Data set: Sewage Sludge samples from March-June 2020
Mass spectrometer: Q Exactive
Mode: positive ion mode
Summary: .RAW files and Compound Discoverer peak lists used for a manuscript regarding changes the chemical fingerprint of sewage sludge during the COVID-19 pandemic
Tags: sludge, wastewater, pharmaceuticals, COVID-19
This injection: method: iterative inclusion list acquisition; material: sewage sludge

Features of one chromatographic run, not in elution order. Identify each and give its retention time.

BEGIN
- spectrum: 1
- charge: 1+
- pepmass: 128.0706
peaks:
> 55.0552 13,
> 70.0660 999 = C4H8N+ loss of C2H2O2,
> 82.0659 204 = C5H8N+ loss of CH2O2,
> 86.0608 17,
> 86.0972 11,
> 100.0761 21,
> 128.0708 141 = C6H10NO2+ precursor
END
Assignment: Ion formula C6H10NO2+; adduct and structure open. (p = 1.00). RT 2.3 min.

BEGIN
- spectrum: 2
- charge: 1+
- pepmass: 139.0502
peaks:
> 68.0503 7 = C4H6N+ loss of C2HNO2,
> 93.0453 77 = C5H5N2+ loss of CH2O2,
> 95.0609 119 = C5H7N2+ loss of CO2,
> 97.0402 13 = C4H5N2O+ loss of C2H2O,
> 121.0399 614 = C6H5N2O+ loss of H2O,
> 139.0502 999 = C6H7N2O2+ precursor
END
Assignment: Level 2: Urocanic acid | C6H6N2O2 | [M+H]+ | OC(=O)C=Cc1c[nH]cn1 Isomers are not excluded. (Organoheterocyclic compounds / Azoles). RT 2.2 min.

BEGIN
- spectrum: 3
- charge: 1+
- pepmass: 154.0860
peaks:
> 56.0504 128 = C3H6N+ loss of C5H6O2,
> 57.0538 20,
> 63.0074 29,
> 65.0065 22,
> 86.0971 38,
> 91.0547 82 = C7H7+ loss of CH5NO2,
> 96.0814 43 = C6H10N+ loss of C2H2O2,
> 102.0554 25,
> 104.0599 17,
> 106.0491 98,
> 108.0486 96,
> 108.0554 16,
> 108.0812 25,
> 109.9592 16,
> 119.0494 72 = C8H7O+ loss of H2O + NH3,
> 126.0490 22,
> 130.9826 21,
> 137.0095 16,
> 137.0267 33,
> 137.0329 47,
> 137.0597 999 = C8H9O2+ loss of NH3,
> 154.0863 107 = C8H12NO2+ precursor
END
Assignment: Likely formula C8H11NO2 ([M+H]+, ion C8H12NO2+). (p = 0.93). RT 2.4 min.
Chance of each structure for C8H11NO2 [M+H]+: Dopamine, NCCc1ccc(O)c(O)c1 (48%) | other (52%)

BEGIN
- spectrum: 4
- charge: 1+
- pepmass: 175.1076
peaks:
> 55.0553 21 = C4H7+ loss of C3H8N2O3,
> 72.0816 999 = C4H10N+ loss of C3H5NO3,
> 114.0554 31,
> 118.0866 688 = C5H12NO2+ loss of C2H3NO,
> 129.1024 635 = C6H13N2O+ loss of CH2O2,
> 157.0970 22 = C7H13N2O2+ loss of H2O,
> 175.1075 56 = C7H15N2O3+ precursor
END
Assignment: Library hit: Gly-Val; C7H14N2O3; [M+H]+; CC(C)C(N=C(O)CN)C(=O)O. Could also be CC(CC(N)=O)NC(C)C(=O)O. Belongs to Organic acids and derivatives / Carboxylic acids and derivatives. RT 2.5 min.

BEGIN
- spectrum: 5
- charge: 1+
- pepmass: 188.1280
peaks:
> 57.0345 67 = C3H5O+ loss of C6H13NO2,
> 60.0817 280 = C3H10N+ loss of C6H8O3,
> 61.0291 43 = C2H5O2+ loss of C7H13NO,
> 67.0551 81 = C5H7+ loss of C4H11NO3,
> 69.0705 35 = C5H9+ loss of C4H9NO3,
> 70.0660 231 = C4H8N+ loss of C5H10O3,
> 71.0693 214,
> 72.0814 49 = C4H10N+ loss of C5H8O3,
> 84.0451 407 = C4H6NO+ loss of C5H12O2,
> 84.0815 185 = C5H10N+ loss of C4H8O3,
> 85.0290 44 = C4H5O2+ loss of C5H13NO,
> 86.0971 246 = C5H12N+ loss of C4H6O3,
> 87.0445 38 = C4H7O2+ loss of C5H11NO,
> 126.0548 38 = C6H8NO2+ loss of C3H10O,
> 128.0708 69 = C6H10NO2+ loss of C3H8O,
> 129.0547 34 = C6H9O3+ loss of C3H9N,
> 129.1026 93,
> 130.0865 89 = C6H12NO2+ loss of C3H6O,
> 144.1384 718 = C8H18NO+ loss of CO2,
> 147.1127 59,
> 164.9846 91,
> 188.1280 999 = C9H18NO3+ precursor
END
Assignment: Ion formula C9H18NO3+; adduct and structure open. (p = 0.99). RT 2.1 min.

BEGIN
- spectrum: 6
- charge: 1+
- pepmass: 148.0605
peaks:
> 84.0451 999 = C4H6NO+ loss of CH2O2 + H2O,
> 88.0764 36,
> 102.0555 487 = C4H8NO2+ loss of CH2O2,
> 120.0531 32,
> 130.0288 167,
> 130.0499 324 = C5H8NO3+ loss of H2O,
> 148.0605 97 = C5H10NO4+ precursor
END
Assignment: glutamic acid, NC(CCC(=O)O)C(=O)O; C5H9NO4, [M+H]+. No standard was run. Class: Carboxylic acids and derivatives. (p = 0.92). RT 2.8 min.
Chance of each structure for C5H9NO4 [M+H]+: glutamic acid, NC(CCC(=O)O)C(=O)O (92%) | other (8%)

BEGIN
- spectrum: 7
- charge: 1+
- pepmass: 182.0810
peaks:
> 91.0548 81 = C7H7+ loss of C2H5NO3,
> 95.0497 30 = C6H7O+ loss of C3H5NO2,
> 119.0493 212 = C8H7O+ loss of CH5NO2,
> 121.0649 10 = C8H9O+ loss of CH3NO2,
> 123.0442 377 = C7H7O2+ loss of C2H5NO,
> 136.0757 999 = C8H10NO+ loss of CH2O2,
> 147.0440 172 = C9H7O2+ loss of H2O + NH3,
> 165.0546 479 = C9H9O3+ loss of NH3,
> 182.0812 64 = C9H12NO3+ precursor
END
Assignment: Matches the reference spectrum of Tyrosine. Formula C9H11NO3, ion [M+H]+, structure NC(Cc1ccc(O)cc1)C(=O)O. Belongs to Carboxylic acids and derivatives. RT 2.5 min.

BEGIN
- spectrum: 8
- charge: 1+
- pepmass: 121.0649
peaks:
> 53.0396 13 = C4H5+ loss of C4H4O,
> 77.0391 6,
> 91.0548 168 = C7H7+ loss of CH2O,
> 93.0704 284 = C7H9+ loss of CO,
> 95.0497 107 = C6H7O+ loss of C2H2,
> 103.0547 235 = C8H7+ loss of H2O,
> 105.0451 19,
> 121.0650 999 = C8H9O+ precursor
END
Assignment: Ion formula C8H9O+; adduct and structure open. (p = 1.00). RT 2.5 min.

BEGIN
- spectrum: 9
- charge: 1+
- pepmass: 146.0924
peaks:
> 60.0566 107,
> 60.0817 15 = C3H10N+ loss of C2H2N2O2,
> 69.0343 9 = C4H5O+ loss of CH7N3O,
> 74.0244 7,
> 83.0612 6 = C4H7N2+ loss of CH5NO2,
> 86.0608 278 = C4H8NO+ loss of CH4N2O,
> 87.0447 539 = C4H7O2+ (piece *CCCC(=O)O),
> 104.0711 132 = C4H10NO2+ loss of CH2N2,
> 111.0557 49 = C5H7N2O+ loss of H2O + NH3,
> 128.0820 102 = C5H10N3O+ loss of H2O,
> 129.0660 29 = C5H9N2O2+ loss of NH3,
> 146.0924 999 = C5H12N3O2+ precursor
END
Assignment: [M+H]+ of 4-guanidinobutanoic acid (C5H11N3O2); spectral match. N=C(N)NCCCC(=O)O Regioisomers cannot be ruled out by MS2. Class: Organic acids and derivatives / Carboxylic acids and derivatives. RT 2.2 min.

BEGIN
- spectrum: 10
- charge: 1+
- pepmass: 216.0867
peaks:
> 55.0553 12,
> 82.0659 243 = C5H8N+ loss of C4H6O5,
> 98.0971 10,
> 124.0760 145 = C7H10NO+ loss of C2H4O4,
> 126.0916 11,
> 128.0708 999 = C6H10NO2+ loss of C3H4O3,
> 152.0707 12,
> 170.0811 89 = C8H12NO3+ loss of CH2O2,
> 198.0762 38,
> 216.0866 460 = C9H14NO5+ precursor
END
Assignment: Likely formula C9H13NO5 ([M+H]+, ion C9H14NO5+). Class: Carboxylic acids and derivatives. (p = 0.91). RT 2.4 min.
Chance of each structure for C9H13NO5 [M+H]+: O=C(O)C(=O)CC1CCCC(C(=O)O)N1 (in silico) (14%) | CC(=O)N1C(C(=O)O)CCCC1C(=O)O (in silico) (6%) | 1-acetylpiperidine-2,3-dicarboxylic acid, CC(=O)N1CCCC(C(=O)O)C1C(=O)O (5%) | other (75%)

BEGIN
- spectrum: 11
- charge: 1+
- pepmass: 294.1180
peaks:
> 60.0453 14 = C2H6NO+,
> 69.0344 11,
> 81.0343 18 = C5H5O+,
> 84.0451 131 = C4H6NO+,
> 84.0815 24,
> 96.0450 65 = C5H6NO+ loss of C6H14O7,
> 97.0291 24 = C5H5O2+ loss of C6H15NO6,
> 98.0605 69 = C5H8NO+ loss of C6H12O7,
> 109.0288 31 = C6H5O2+ loss of C5H15NO6,
> 114.0553 10,
> 120.0813 12,
> 126.0551 307 = C6H8NO2+ loss of C5H12O6,
> 127.0392 30 = C6H7O3+ loss of C5H13NO5,
> 138.0550 999 = C7H8NO2+ loss of C4H12O6,
> 144.0655 251 = C6H10NO3+ loss of C5H10O5,
> 168.0655 185 = C8H10NO3+ loss of C3H10O5,
> 186.0760 172 = C8H12NO4+ loss of C3H8O4,
> 276.1078 169
END
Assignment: Putatively N-Acetylmuramic Acid (C11H19NO8, [M+H]+): CC(=O)NC1C(O)OC(CO)C(O)C1OC(C)C(=O)O. (Organic oxygen compounds > Organooxygen compounds). RT 2.5 min.

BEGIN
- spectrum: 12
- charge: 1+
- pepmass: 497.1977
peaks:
> 69.0344 10,
> 81.0341 11,
> 84.0451 146 = C4H6NO+,
> 96.0450 61,
> 97.0289 12,
> 98.0607 50 = C5H8NO+,
> 109.0288 21,
> 126.0552 429 = C6H8NO2+,
> 127.0390 14,
> 138.0550 999 = C7H8NO2+,
> 144.0655 171 = C6H10NO3+,
> 168.0656 195 = C8H10NO3+,
> 186.0762 162 = C8H12NO4+,
> 204.0867 408 = C8H14NO5+ HexNAc oxonium,
> 222.0970 60,
> 276.1076 85,
> 479.1882 73
END
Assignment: [M+H]+, C19H32N2O13, CC(=O)NC1C(OC2C(CO)OC(O)C(NC(C)=O)C2OC(C)C(=O)O)OC(CO)C(O)C1O, (NAG)(NAM)-None [level 2] Regioisomers cannot be ruled out by MS2. Belongs to Organooxygen compounds. RT 2.5 min.

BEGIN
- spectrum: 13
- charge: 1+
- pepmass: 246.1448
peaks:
> 69.0707 59 = C5H9+ loss of C5H11N3O4,
> 70.0659 99 = C4H8N+ loss of C6H12N2O4,
> 71.0692 60,
> 72.0816 54 = C4H10N+ loss of C6H10N2O4,
> 84.0451 172 = C4H6NO+ loss of C6H14N2O3,
> 84.0815 62 = C5H10N+ loss of C5H10N2O4,
> 85.0483 93,
> 86.0971 999 = C5H12N+ loss of C5H8N2O4,
> 87.0560 42 = C3H7N2O+ loss of C7H13NO3,
> 102.0555 16,
> 116.0708 244 = C5H10NO2+ loss of C5H10N2O2,
> 117.0743 221,
> 126.0913 37,
> 129.1025 54 = C6H13N2O+ loss of C4H7NO3,
> 130.0866 42 = C6H12NO2+ loss of C4H8N2O2,
> 133.0608 354 = C4H9N2O3+ loss of C6H11NO,
> 147.1127 67 = C6H15N2O2+ loss of C4H5NO2,
> 182.1006 58,
> 210.0957 49,
> 228.1058 508,
> 229.1185 57 = C10H17N2O4+ loss of NH3,
> 246.1446 98 = C10H20N3O4+ precursor
END
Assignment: Likely formula C10H19N3O4 ([M+H]+, ion C10H20N3O4+). Class: Carboxylic acids and derivatives. (p = 0.99). RT 2.4 min.
Chance of each structure for C10H19N3O4 [M+H]+: Ile-Asn, CCC(C)C(N)C(=O)NC(CC(N)=O)C(=O)O (21%) | other (79%)

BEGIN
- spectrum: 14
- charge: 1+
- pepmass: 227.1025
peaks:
> 56.0505 18 = C3H6N+ loss of C7H9NO4,
> 70.0660 385 = C4H8N+ pyrrolinium (proline/pyrrolidine immonium),
> 83.0611 35,
> 84.0451 667 = C4H6NO+ (piece *C1CCC(=O)N1),
> 116.0709 999 = C5H10NO2+ loss of C5H5NO2,
> 125.8857 10,
> 181.0972 125 = C9H13N2O2+ loss of CH2O2,
> 194.8078 12,
> 209.0919 105 = C10H13N2O3+ loss of H2O,
> 227.1027 442 = C10H15N2O4+ precursor
END
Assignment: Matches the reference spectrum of PyroGlu-Pro. Formula C10H14N2O4, ion [M+H]+, structure O=C1CCC(C(=O)N2CCCC2C(=O)O)N1. Belongs to Organic acids and derivatives / Carboxylic acids and derivatives. RT 2.3 min.

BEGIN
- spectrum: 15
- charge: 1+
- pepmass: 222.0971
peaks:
> 60.0453 52 = C2H6NO+ loss of C6H10O5,
> 61.0293 19 = C2H5O2+ loss of C6H11NO4,
> 62.9902 12,
> 74.0608 16,
> 81.0345 22 = C5H5O+ loss of C3H11NO5,
> 84.0452 195 = C4H6NO+ loss of C4H10O5,
> 96.0449 92 = C5H6NO+ loss of C3H10O5,
> 97.0290 50 = C5H5O2+ loss of C3H11NO4,
> 98.0607 102 = C5H8NO+ loss of C3H8O5,
> 108.0443 13,
> 109.0289 29 = C6H5O2+ loss of C2H11NO4,
> 114.0557 14 = C5H8NO2+ loss of C3H8O4,
> 124.1471 11,
> 126.0551 515 = C6H8NO2+ loss of C2H8O4,
> 126.9457 11,
> 127.0395 43 = C6H7O3+ loss of C2H9NO3,
> 138.0550 999 = C7H8NO2+ loss of CH8O4,
> 144.0656 422 = C6H10NO3+ loss of C2H6O3,
> 168.0656 227 = C8H10NO3+ loss of 3 H2O,
> 186.0760 250 = C8H12NO4+ loss of 2 H2O,
> 204.0868 253 = C8H14NO5+ loss of H2O,
> 213.9342 10
END
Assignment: Level 2: N-acetylglucosamine | C8H15NO6 | [M+H]+ | C1(O)OC(CO)C(O)C(O)C1N=C(C)O The isomer N-Acetyl-D-Mannosamine (CC(=O)NC(C=O)C(O)C(O)C(O)CO) fits about as well. Compound class: Organooxygen compounds. RT 2.0 min.

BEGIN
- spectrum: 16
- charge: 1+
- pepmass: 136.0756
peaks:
> 91.0548 944 = C7H7+ loss of CH3NO,
> 107.0495 23,
> 109.0653 22,
> 118.0654 48 = C8H8N+ loss of H2O,
> 119.0494 651 = C8H7O+ loss of NH3,
> 136.0757 999 = C8H10NO+ precursor
END
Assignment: Ion formula C8H10NO+; adduct and structure open. May be an in-source fragment. (p = 1.00). RT 2.5 min.

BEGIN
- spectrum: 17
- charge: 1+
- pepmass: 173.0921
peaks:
> 70.0660 248 = C4H8N+ loss of C3H5NO3,
> 116.0709 999 = C5H10NO2+ loss of C2H3NO,
> 127.0867 67 = C6H11N2O+ loss of CH2O2,
> 173.0921 272 = C7H13N2O3+ precursor
END
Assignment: Glycyl-L-proline, NCC(=O)N1CCCC1C(=O)O or a close isomer (C7H12N2O3, [M+H]+). Class: Carboxylic acids and derivatives. (p = 0.90). RT 2.2 min.
Chance of each structure for C7H12N2O3 [M+H]+: Glycyl-L-proline, NCC(=O)N1CCCC1C(=O)O (90%) | other (10%)

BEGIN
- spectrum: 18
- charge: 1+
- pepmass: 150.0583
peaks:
> 56.0505 649 = C3H6N+ loss of C2H6O2S,
> 61.0116 283 = C2H5S+ loss of C3H7NO2,
> 67.9358 18,
> 74.0245 38 = C2H4NO2+ loss of C3H8S,
> 74.0609 55 = C3H8NO+ loss of C2H4OS,
> 85.0291 19 = C4H5O2+ loss of CH7NS,
> 87.0270 75 = C4H7S+ loss of CH5NO2,
> 102.0554 271 = C4H8NO2+ loss of CH4S,
> 104.0533 999 = C4H10NS+ loss of CH2O2,
> 105.0373 11 = C4H9OS+ loss of CH3NO,
> 105.9634 13,
> 126.9723 15,
> 133.0319 672 = C5H9O2S+ loss of NH3,
> 144.9823 14,
> 150.0583 164 = C5H12NO2S+ precursor
END
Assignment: Methionine, C5H11NO2S, [M+H]+, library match (level 2). SMILES CSCCC(N)C(=O)O Isomers are not excluded. Compound class: Carboxylic acids and derivatives. RT 2.6 min.
